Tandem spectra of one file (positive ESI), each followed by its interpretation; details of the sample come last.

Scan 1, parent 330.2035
++++ (over 50%): m/z 207.1240 [C10H15N4O+] / 165.1135 [C8H13N4+] / 124.0869 [C6H10N3+]
+++ (15 to 50%): m/z 166.0974 [C8H12N3O+] / 148.0870 [C8H10N3+]
++ (4 to 15%): m/z 230.1399 [C12H16N5+] / 125.0709 [C6H9N2O+] / 83.0605 [C4H7N2+]
+ (up to 4%): m/z 208.1270
-> The ion is C16H24N7O+. Another ion of the same compound would help confirm this. Estimated probability 0.92. Retention time: 708 s.

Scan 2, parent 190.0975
++++ (over 50%): m/z 190.0964 [C10H12N3O+ (precursor)]
+++ (15 to 50%): m/z 148.0870 [C8H10N3+ loss of C2H2O]
++ (4 to 15%): m/z 172.0860 [C10H10N3+ loss of H2O] / 149.0816 / 149.0701 [C8H9N2O+ loss of C2H3N] / 107.0601 [C6H7N2+ loss of C4H5NO]
+ (up to 4%): m/z 173.0817 / 162.1018 [C9H12N3+ loss of CO] / 108.0554 [C5H6N3+ loss of C5H6O] / 108.0442 [C6H6NO+ loss of C4H6N2] / 83.0600 [C4H7N2+] / 74.0226 / 62.9171
-> The ion is C10H12N3O+. Estimated probability 1.00. Retention time: 705 s.

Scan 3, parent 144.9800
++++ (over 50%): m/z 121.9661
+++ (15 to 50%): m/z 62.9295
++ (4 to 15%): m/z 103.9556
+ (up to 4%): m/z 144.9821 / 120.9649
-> No confident match or formula. Retention time: 654 s.

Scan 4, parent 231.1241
++++ (over 50%): m/z 231.1238 [C12H15N4O+ (precursor)]
+++ (15 to 50%): m/z 148.0865 [C8H10N3+ loss of C4H5NO]
++ (4 to 15%): m/z 189.1134 [C10H13N4+ loss of C2H2O] / 149.0708 [C8H9N2O+ loss of C4H6N2]
-> Ion C12H15N4O+, likely [M+H]+ of C12H14N4O; structure open. Estimated probability 0.92. Retention time: 703 s.

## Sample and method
Organism or sample type: Mus musculus
MS platform: Q Exactive
Latitude and longitude as deposited: 40.10 N, 107.25 W
Social defeat: yes
Strain: C57BL/6N
Material: blood plasma
Treatment: vehicle (borate-buffered saline)
Time: day 64
Setting: normal light:dark cycle
Method: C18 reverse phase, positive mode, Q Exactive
Data set: ONR Primary - plasma
